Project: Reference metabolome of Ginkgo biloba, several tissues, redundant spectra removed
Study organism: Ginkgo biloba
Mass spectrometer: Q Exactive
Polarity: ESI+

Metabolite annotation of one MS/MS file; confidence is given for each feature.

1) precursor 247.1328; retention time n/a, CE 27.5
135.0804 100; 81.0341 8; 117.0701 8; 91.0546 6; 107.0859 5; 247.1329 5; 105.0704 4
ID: Composition C15H19O3+; not identified further. Confidence 1.00.
Annotated peaks: m/z 81.0341 C5H5O+ | m/z 91.0546 C7H7+ | m/z 105.0704 C8H9+ | m/z 107.0859 C8H11+ | m/z 117.0701 C9H9+ | m/z 135.0804 C9H11O+ | m/z 247.1329 C15H19O3+ (precursor)

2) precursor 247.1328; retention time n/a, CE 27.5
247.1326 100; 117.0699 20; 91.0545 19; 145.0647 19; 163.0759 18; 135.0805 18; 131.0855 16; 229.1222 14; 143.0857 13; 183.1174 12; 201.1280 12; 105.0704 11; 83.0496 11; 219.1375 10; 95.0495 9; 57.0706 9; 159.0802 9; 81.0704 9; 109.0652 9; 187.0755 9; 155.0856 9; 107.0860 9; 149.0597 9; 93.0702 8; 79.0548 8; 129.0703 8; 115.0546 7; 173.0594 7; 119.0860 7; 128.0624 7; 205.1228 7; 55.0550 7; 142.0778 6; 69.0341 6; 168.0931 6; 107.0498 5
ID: Composition C15H19O3+; not identified further. Confidence 1.00.
Annotated peaks: m/z 55.0550 C4H7+ | m/z 57.0706 C4H9+ | m/z 69.0341 C4H5O+ | m/z 79.0548 C6H7+ | m/z 81.0704 C6H9+ | m/z 83.0496 C5H7O+ | m/z 91.0545 C7H7+ | m/z 93.0702 C7H9+ | m/z 95.0495 C6H7O+ | m/z 105.0704 C8H9+ | m/z 107.0498 C7H7O+ | m/z 107.0860 C8H11+ | m/z 109.0652 C7H9O+ | m/z 115.0546 C9H7+ | m/z 117.0699 C9H9+ | m/z 119.0860 C9H11+ | m/z 128.0624 C10H8+• | m/z 129.0703 C10H9+ | m/z 131.0855 C10H11+ | m/z 135.0805 C9H11O+ | m/z 142.0778 C11H10+• | m/z 143.0857 C11H11+ | m/z 145.0647 C10H9O+ | m/z 149.0597 C9H9O2+ loss of C6H10O | m/z 155.0856 C12H11+ loss of C3H8O3 | m/z 159.0802 C11H11O+ loss of C4H8O2 | m/z 163.0759 C10H11O2+ loss of C5H8O | m/z 168.0931 C13H12+• | m/z 173.0594 C11H9O2+ loss of C4H10O | m/z 183.1174 C14H15+ loss of CH2O2 + H2O | m/z 187.0755 C12H11O2+ loss of C3H8O | m/z 201.1280 C14H17O+ loss of CH2O2 | m/z 205.1228 C13H17O2+ loss of C2H2O | m/z 219.1375 C14H19O2+ loss of CO | m/z 229.1222 C15H17O2+ loss of H2O | m/z 247.1326 C15H19O3+ (precursor)

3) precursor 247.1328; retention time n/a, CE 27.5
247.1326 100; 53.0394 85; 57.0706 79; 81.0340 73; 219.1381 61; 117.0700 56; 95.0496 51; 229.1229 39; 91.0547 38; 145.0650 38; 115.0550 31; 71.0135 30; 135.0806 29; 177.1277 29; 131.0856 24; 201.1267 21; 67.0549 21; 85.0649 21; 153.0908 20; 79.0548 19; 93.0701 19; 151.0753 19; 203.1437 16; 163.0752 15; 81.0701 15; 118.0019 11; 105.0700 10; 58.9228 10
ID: Composition C15H19O3+; not identified further. Confidence 0.99.
Annotated peaks: m/z 53.0394 C4H5+ | m/z 57.0706 C4H9+ | m/z 67.0549 C5H7+ | m/z 71.0135 C3H3O2+ | m/z 79.0548 C6H7+ | m/z 81.0340 C5H5O+ | m/z 81.0701 C6H9+ | m/z 85.0649 C5H9O+ | m/z 91.0547 C7H7+ | m/z 93.0701 C7H9+ | m/z 95.0496 C6H7O+ | m/z 105.0700 C8H9+ | m/z 115.0550 C9H7+ | m/z 117.0700 C9H9+ | m/z 131.0856 C10H11+ | m/z 135.0806 C9H11O+ | m/z 145.0650 C10H9O+ | m/z 151.0753 C9H11O2+ loss of C6H8O | m/z 153.0908 C9H13O2+ loss of C6H6O | m/z 163.0752 C10H11O2+ loss of C5H8O | m/z 177.1277 C12H17O+ loss of C3H2O2 | m/z 201.1267 C14H17O+ loss of CH2O2 | m/z 203.1437 C14H19O+ loss of CO2 | m/z 219.1381 C14H19O2+ loss of CO | m/z 229.1229 C15H17O2+ loss of H2O | m/z 247.1326 C15H19O3+ (precursor)

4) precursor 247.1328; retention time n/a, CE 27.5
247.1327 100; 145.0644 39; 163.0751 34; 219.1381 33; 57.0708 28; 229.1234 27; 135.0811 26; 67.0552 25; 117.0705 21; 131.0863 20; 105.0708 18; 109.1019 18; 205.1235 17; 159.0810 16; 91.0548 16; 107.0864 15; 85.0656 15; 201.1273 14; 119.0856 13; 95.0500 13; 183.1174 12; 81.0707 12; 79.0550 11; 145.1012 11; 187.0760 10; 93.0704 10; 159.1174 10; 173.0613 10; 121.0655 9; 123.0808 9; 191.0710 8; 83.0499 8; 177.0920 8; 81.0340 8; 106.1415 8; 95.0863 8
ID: Composition C15H19O3+; not identified further. Confidence 1.00.
Annotated peaks: m/z 57.0708 C4H9+ | m/z 67.0552 C5H7+ | m/z 79.0550 C6H7+ | m/z 81.0340 C5H5O+ | m/z 81.0707 C6H9+ | m/z 83.0499 C5H7O+ | m/z 85.0656 C5H9O+ | m/z 91.0548 C7H7+ | m/z 93.0704 C7H9+ | m/z 95.0500 C6H7O+ | m/z 95.0863 C7H11+ | m/z 105.0708 C8H9+ | m/z 107.0864 C8H11+ | m/z 109.1019 C8H13+ | m/z 117.0705 C9H9+ | m/z 119.0856 C9H11+ | m/z 121.0655 C8H9O+ | m/z 123.0808 C8H11O+ | m/z 131.0863 C10H11+ | m/z 135.0811 C9H11O+ | m/z 145.0644 C10H9O+ | m/z 145.1012 C11H13+ | m/z 159.0810 C11H11O+ loss of C4H8O2 | m/z 159.1174 C12H15+ loss of C3H4O3 | m/z 163.0751 C10H11O2+ loss of C5H8O | m/z 177.0920 C11H13O2+ loss of C4H6O | m/z 183.1174 C14H15+ loss of CH2O2 + H2O | m/z 187.0760 C12H11O2+ loss of C3H8O | m/z 191.0710 C11H11O3+ loss of C4H8 | m/z 201.1273 C14H17O+ loss of CH2O2 | m/z 205.1235 C13H17O2+ loss of C2H2O | m/z 219.1381 C14H19O2+ loss of CO | m/z 229.1234 C15H17O2+ loss of H2O | m/z 247.1327 C15H19O3+ (precursor)

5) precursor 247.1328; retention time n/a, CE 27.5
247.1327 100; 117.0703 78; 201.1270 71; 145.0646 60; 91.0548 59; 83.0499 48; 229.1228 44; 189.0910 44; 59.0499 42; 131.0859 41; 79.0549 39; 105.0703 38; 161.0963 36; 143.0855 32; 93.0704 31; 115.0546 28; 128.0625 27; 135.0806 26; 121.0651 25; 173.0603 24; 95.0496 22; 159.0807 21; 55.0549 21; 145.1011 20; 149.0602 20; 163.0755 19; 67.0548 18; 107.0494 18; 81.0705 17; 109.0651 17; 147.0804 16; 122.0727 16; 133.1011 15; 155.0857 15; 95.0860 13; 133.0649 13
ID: Composition C15H19O3+; not identified further. Confidence 1.00.
Annotated peaks: m/z 55.0549 C4H7+ | m/z 59.0499 C3H7O+ | m/z 67.0548 C5H7+ | m/z 79.0549 C6H7+ | m/z 81.0705 C6H9+ | m/z 83.0499 C5H7O+ | m/z 91.0548 C7H7+ | m/z 93.0704 C7H9+ | m/z 95.0496 C6H7O+ | m/z 95.0860 C7H11+ | m/z 105.0703 C8H9+ | m/z 107.0494 C7H7O+ | m/z 109.0651 C7H9O+ | m/z 115.0546 C9H7+ | m/z 117.0703 C9H9+ | m/z 121.0651 C8H9O+ | m/z 122.0727 C8H10O+• | m/z 128.0625 C10H8+• | m/z 131.0859 C10H11+ | m/z 133.0649 C9H9O+ | m/z 133.1011 C10H13+ | m/z 135.0806 C9H11O+ | m/z 143.0855 C11H11+ | m/z 145.0646 C10H9O+ | m/z 145.1011 C11H13+ | m/z 147.0804 C10H11O+ | m/z 149.0602 C9H9O2+ loss of C6H10O | m/z 155.0857 C12H11+ loss of C3H8O3 | m/z 159.0807 C11H11O+ loss of C4H8O2 | m/z 161.0963 C11H13O+ loss of C4H6O2 | m/z 163.0755 C10H11O2+ loss of C5H8O | m/z 173.0603 C11H9O2+ loss of C4H10O | m/z 189.0910 C12H13O2+ loss of C3H6O | m/z 201.1270 C14H17O+ loss of CH2O2 | m/z 229.1228 C15H17O2+ loss of H2O | m/z 247.1327 C15H19O3+ (precursor)

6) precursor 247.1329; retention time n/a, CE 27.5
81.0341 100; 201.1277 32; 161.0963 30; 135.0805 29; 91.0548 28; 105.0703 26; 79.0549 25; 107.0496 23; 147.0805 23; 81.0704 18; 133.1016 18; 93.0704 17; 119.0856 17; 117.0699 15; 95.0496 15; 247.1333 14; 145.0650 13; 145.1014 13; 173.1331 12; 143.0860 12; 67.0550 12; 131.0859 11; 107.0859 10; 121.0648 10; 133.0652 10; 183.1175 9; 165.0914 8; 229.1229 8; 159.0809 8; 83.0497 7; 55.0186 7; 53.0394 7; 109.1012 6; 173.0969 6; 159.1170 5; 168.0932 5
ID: Composition C15H19O3+; not identified further. Confidence 1.00.
Annotated peaks: m/z 53.0394 C4H5+ | m/z 55.0186 C3H3O+ | m/z 67.0550 C5H7+ | m/z 79.0549 C6H7+ | m/z 81.0341 C5H5O+ | m/z 81.0704 C6H9+ | m/z 83.0497 C5H7O+ | m/z 91.0548 C7H7+ | m/z 93.0704 C7H9+ | m/z 95.0496 C6H7O+ | m/z 105.0703 C8H9+ | m/z 107.0496 C7H7O+ | m/z 107.0859 C8H11+ | m/z 109.1012 C8H13+ | m/z 117.0699 C9H9+ | m/z 119.0856 C9H11+ | m/z 121.0648 C8H9O+ | m/z 131.0859 C10H11+ | m/z 133.0652 C9H9O+ | m/z 133.1016 C10H13+ | m/z 135.0805 C9H11O+ | m/z 143.0860 C11H11+ | m/z 145.0650 C10H9O+ | m/z 145.1014 C11H13+ | m/z 147.0805 C10H11O+ | m/z 159.0809 C11H11O+ loss of C4H8O2 | m/z 159.1170 C12H15+ loss of C3H4O3 | m/z 161.0963 C11H13O+ loss of C4H6O2 | m/z 165.0914 C10H13O2+ loss of C5H6O | m/z 173.0969 C12H13O+ loss of C3H6O2 | m/z 173.1331 C13H17+ loss of C2H2O3 | m/z 183.1175 C14H15+ loss of CH2O2 + H2O | m/z 201.1277 C14H17O+ loss of CH2O2 | m/z 229.1229 C15H17O2+ loss of H2O | m/z 247.1333 C15H19O3+ (precursor)

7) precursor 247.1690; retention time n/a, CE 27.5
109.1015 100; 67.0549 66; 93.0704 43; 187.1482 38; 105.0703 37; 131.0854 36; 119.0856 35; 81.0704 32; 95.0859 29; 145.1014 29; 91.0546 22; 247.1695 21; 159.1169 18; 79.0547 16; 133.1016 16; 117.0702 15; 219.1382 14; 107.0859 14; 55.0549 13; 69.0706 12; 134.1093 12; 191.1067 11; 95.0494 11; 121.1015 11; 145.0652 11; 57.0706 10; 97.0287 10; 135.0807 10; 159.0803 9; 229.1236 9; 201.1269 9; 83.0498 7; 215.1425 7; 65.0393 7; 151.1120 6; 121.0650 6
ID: Composition C16H23O2+; not identified further. Confidence 1.00.
Annotated peaks: m/z 55.0549 C4H7+ | m/z 57.0706 C4H9+ | m/z 65.0393 C5H5+ | m/z 67.0549 C5H7+ | m/z 69.0706 C5H9+ | m/z 79.0547 C6H7+ | m/z 81.0704 C6H9+ | m/z 83.0498 C5H7O+ | m/z 91.0546 C7H7+ | m/z 93.0704 C7H9+ | m/z 95.0494 C6H7O+ | m/z 95.0859 C7H11+ | m/z 97.0287 C5H5O2+ | m/z 105.0703 C8H9+ | m/z 107.0859 C8H11+ | m/z 109.1015 C8H13+ | m/z 117.0702 C9H9+ | m/z 119.0856 C9H11+ | m/z 121.0650 C8H9O+ | m/z 121.1015 C9H13+ | m/z 131.0854 C10H11+ | m/z 133.1016 C10H13+ | m/z 134.1093 C10H14+• | m/z 135.0807 C9H11O+ | m/z 145.0652 C10H9O+ | m/z 145.1014 C11H13+ | m/z 151.1120 C10H15O+ loss of C6H8O | m/z 159.0803 C11H11O+ loss of C5H12O | m/z 159.1169 C12H15+ loss of C4H8O2 | m/z 187.1482 C14H19+ loss of C2H4O2 | m/z 191.1067 C12H15O2+ loss of C4H8 | m/z 201.1269 C14H17O+ loss of C2H6O | m/z 215.1425 C15H19O+ loss of CH4O | m/z 219.1382 C14H19O2+ loss of C2H4 | m/z 247.1695 C16H23O2+ (precursor)

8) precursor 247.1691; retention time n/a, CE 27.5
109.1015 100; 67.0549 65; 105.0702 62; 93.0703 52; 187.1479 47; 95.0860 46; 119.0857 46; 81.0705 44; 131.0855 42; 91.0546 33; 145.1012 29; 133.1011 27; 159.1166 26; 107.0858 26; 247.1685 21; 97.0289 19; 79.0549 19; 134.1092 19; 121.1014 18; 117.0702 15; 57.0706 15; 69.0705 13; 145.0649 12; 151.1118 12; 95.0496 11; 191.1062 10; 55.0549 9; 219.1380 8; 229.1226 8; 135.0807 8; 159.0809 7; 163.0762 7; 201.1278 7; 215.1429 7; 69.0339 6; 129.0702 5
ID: Composition C16H23O2+; not identified further. Confidence 1.00.
Annotated peaks: m/z 55.0549 C4H7+ | m/z 57.0706 C4H9+ | m/z 67.0549 C5H7+ | m/z 69.0339 C4H5O+ | m/z 69.0705 C5H9+ | m/z 79.0549 C6H7+ | m/z 81.0705 C6H9+ | m/z 91.0546 C7H7+ | m/z 93.0703 C7H9+ | m/z 95.0496 C6H7O+ | m/z 95.0860 C7H11+ | m/z 97.0289 C5H5O2+ | m/z 105.0702 C8H9+ | m/z 107.0858 C8H11+ | m/z 109.1015 C8H13+ | m/z 117.0702 C9H9+ | m/z 119.0857 C9H11+ | m/z 121.1014 C9H13+ | m/z 129.0702 C10H9+ | m/z 131.0855 C10H11+ | m/z 133.1011 C10H13+ | m/z 134.1092 C10H14+• | m/z 135.0807 C9H11O+ | m/z 145.0649 C10H9O+ | m/z 145.1012 C11H13+ | m/z 151.1118 C10H15O+ loss of C6H8O | m/z 159.0809 C11H11O+ loss of C5H12O | m/z 159.1166 C12H15+ loss of C4H8O2 | m/z 163.0762 C10H11O2+ loss of C6H12 | m/z 187.1479 C14H19+ loss of C2H4O2 | m/z 191.1062 C12H15O2+ loss of C4H8 | m/z 201.1278 C14H17O+ loss of C2H6O | m/z 215.1429 C15H19O+ loss of CH4O | m/z 219.1380 C14H19O2+ loss of C2H4 | m/z 247.1685 C16H23O2+ (precursor)

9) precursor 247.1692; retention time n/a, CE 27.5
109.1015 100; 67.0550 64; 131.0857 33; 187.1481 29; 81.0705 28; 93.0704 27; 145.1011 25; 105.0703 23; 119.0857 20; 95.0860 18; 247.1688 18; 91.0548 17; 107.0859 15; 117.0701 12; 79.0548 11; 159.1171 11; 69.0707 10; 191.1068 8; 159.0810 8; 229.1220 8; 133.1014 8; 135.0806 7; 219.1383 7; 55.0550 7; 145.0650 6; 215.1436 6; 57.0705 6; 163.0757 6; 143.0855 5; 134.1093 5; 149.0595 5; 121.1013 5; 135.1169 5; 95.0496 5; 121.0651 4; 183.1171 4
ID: Composition C16H23O2+; not identified further. Confidence 1.00.
Annotated peaks: m/z 55.0550 C4H7+ | m/z 57.0705 C4H9+ | m/z 67.0550 C5H7+ | m/z 69.0707 C5H9+ | m/z 79.0548 C6H7+ | m/z 81.0705 C6H9+ | m/z 91.0548 C7H7+ | m/z 93.0704 C7H9+ | m/z 95.0496 C6H7O+ | m/z 95.0860 C7H11+ | m/z 105.0703 C8H9+ | m/z 107.0859 C8H11+ | m/z 109.1015 C8H13+ | m/z 117.0701 C9H9+ | m/z 119.0857 C9H11+ | m/z 121.0651 C8H9O+ | m/z 121.1013 C9H13+ | m/z 131.0857 C10H11+ | m/z 133.1014 C10H13+ | m/z 135.0806 C9H11O+ | m/z 135.1169 C10H15+ | m/z 143.0855 C11H11+ | m/z 145.0650 C10H9O+ | m/z 145.1011 C11H13+ | m/z 149.0595 C9H9O2+ loss of C7H14 | m/z 159.0810 C11H11O+ loss of C5H12O | m/z 159.1171 C12H15+ loss of C4H8O2 | m/z 163.0757 C10H11O2+ loss of C6H12 | m/z 183.1171 C14H15+ loss of C2H8O2 | m/z 187.1481 C14H19+ loss of C2H4O2 | m/z 191.1068 C12H15O2+ loss of C4H8 | m/z 215.1436 C15H19O+ loss of CH4O | m/z 219.1383 C14H19O2+ loss of C2H4 | m/z 247.1688 C16H23O2+ (precursor)

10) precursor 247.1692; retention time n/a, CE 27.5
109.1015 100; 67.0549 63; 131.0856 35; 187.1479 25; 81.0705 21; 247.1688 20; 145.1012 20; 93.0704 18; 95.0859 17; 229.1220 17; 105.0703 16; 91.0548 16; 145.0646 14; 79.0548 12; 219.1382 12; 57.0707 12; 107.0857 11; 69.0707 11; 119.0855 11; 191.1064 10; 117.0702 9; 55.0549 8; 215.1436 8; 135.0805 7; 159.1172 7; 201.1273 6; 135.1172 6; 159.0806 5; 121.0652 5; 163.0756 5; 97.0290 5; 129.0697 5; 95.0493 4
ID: Composition C16H23O2+; not identified further. Confidence 1.00.
Annotated peaks: m/z 55.0549 C4H7+ | m/z 57.0707 C4H9+ | m/z 67.0549 C5H7+ | m/z 69.0707 C5H9+ | m/z 79.0548 C6H7+ | m/z 81.0705 C6H9+ | m/z 91.0548 C7H7+ | m/z 93.0704 C7H9+ | m/z 95.0493 C6H7O+ | m/z 95.0859 C7H11+ | m/z 97.0290 C5H5O2+ | m/z 105.0703 C8H9+ | m/z 107.0857 C8H11+ | m/z 109.1015 C8H13+ | m/z 117.0702 C9H9+ | m/z 119.0855 C9H11+ | m/z 121.0652 C8H9O+ | m/z 129.0697 C10H9+ | m/z 131.0856 C10H11+ | m/z 135.0805 C9H11O+ | m/z 135.1172 C10H15+ | m/z 145.0646 C10H9O+ | m/z 145.1012 C11H13+ | m/z 159.0806 C11H11O+ loss of C5H12O | m/z 159.1172 C12H15+ loss of C4H8O2 | m/z 163.0756 C10H11O2+ loss of C6H12 | m/z 187.1479 C14H19+ loss of C2H4O2 | m/z 191.1064 C12H15O2+ loss of C4H8 | m/z 201.1273 C14H17O+ loss of C2H6O | m/z 215.1436 C15H19O+ loss of CH4O | m/z 219.1382 C14H19O2+ loss of C2H4 | m/z 247.1688 C16H23O2+ (precursor)

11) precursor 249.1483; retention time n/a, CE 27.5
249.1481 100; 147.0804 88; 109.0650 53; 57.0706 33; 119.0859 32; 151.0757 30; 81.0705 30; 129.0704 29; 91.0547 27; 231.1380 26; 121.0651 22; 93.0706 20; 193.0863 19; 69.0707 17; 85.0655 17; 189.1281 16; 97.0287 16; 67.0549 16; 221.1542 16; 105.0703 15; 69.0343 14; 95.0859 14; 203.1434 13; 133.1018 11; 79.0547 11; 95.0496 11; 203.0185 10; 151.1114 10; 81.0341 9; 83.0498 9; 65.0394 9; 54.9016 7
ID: Composition C15H21O3+; not identified further. Confidence 0.99.
Annotated peaks: m/z 57.0706 C4H9+ | m/z 65.0394 C5H5+ | m/z 67.0549 C5H7+ | m/z 69.0343 C4H5O+ | m/z 69.0707 C5H9+ | m/z 79.0547 C6H7+ | m/z 81.0341 C5H5O+ | m/z 81.0705 C6H9+ | m/z 83.0498 C5H7O+ | m/z 85.0655 C5H9O+ | m/z 91.0547 C7H7+ | m/z 93.0706 C7H9+ | m/z 95.0496 C6H7O+ | m/z 95.0859 C7H11+ | m/z 97.0287 C5H5O2+ | m/z 105.0703 C8H9+ | m/z 109.0650 C7H9O+ | m/z 119.0859 C9H11+ | m/z 121.0651 C8H9O+ | m/z 129.0704 C10H9+ | m/z 133.1018 C10H13+ | m/z 147.0804 C10H11O+ | m/z 151.0757 C9H11O2+ loss of C6H10O | m/z 151.1114 C10H15O+ loss of C5H6O2 | m/z 189.1281 C13H17O+ loss of C2H4O2 | m/z 193.0863 C11H13O3+ loss of C4H8 | m/z 203.1434 C14H19O+ loss of CH2O2 | m/z 221.1542 C14H21O2+ loss of CO | m/z 231.1380 C15H19O2+ loss of H2O | m/z 249.1481 C15H21O3+ (precursor)

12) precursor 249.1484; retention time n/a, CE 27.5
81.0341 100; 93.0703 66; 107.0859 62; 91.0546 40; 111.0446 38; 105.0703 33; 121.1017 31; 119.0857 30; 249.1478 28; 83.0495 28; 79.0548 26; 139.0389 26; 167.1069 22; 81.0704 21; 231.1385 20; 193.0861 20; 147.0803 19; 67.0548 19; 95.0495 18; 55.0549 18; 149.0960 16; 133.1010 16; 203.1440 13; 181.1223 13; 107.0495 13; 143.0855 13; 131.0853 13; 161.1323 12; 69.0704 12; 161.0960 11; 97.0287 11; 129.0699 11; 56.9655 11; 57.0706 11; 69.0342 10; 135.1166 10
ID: Composition C15H21O3+; not identified further. Confidence 1.00.
Annotated peaks: m/z 55.0549 C4H7+ | m/z 57.0706 C4H9+ | m/z 67.0548 C5H7+ | m/z 69.0342 C4H5O+ | m/z 69.0704 C5H9+ | m/z 79.0548 C6H7+ | m/z 81.0341 C5H5O+ | m/z 81.0704 C6H9+ | m/z 83.0495 C5H7O+ | m/z 91.0546 C7H7+ | m/z 93.0703 C7H9+ | m/z 95.0495 C6H7O+ | m/z 97.0287 C5H5O2+ | m/z 105.0703 C8H9+ | m/z 107.0495 C7H7O+ | m/z 107.0859 C8H11+ | m/z 111.0446 C6H7O2+ | m/z 119.0857 C9H11+ | m/z 121.1017 C9H13+ | m/z 129.0699 C10H9+ | m/z 131.0853 C10H11+ | m/z 133.1010 C10H13+ | m/z 135.1166 C10H15+ | m/z 139.0389 C7H7O3+ | m/z 143.0855 C11H11+ | m/z 147.0803 C10H11O+ | m/z 149.0960 C10H13O+ | m/z 161.0960 C11H13O+ loss of C4H8O2 | m/z 161.1323 C12H17+ loss of C3H4O3 | m/z 167.1069 C10H15O2+ loss of C5H6O | m/z 181.1223 C11H17O2+ loss of C4H4O | m/z 193.0861 C11H13O3+ loss of C4H8 | m/z 203.1440 C14H19O+ loss of CH2O2 | m/z 231.1385 C15H19O2+ loss of H2O | m/z 249.1478 C15H21O3+ (precursor)
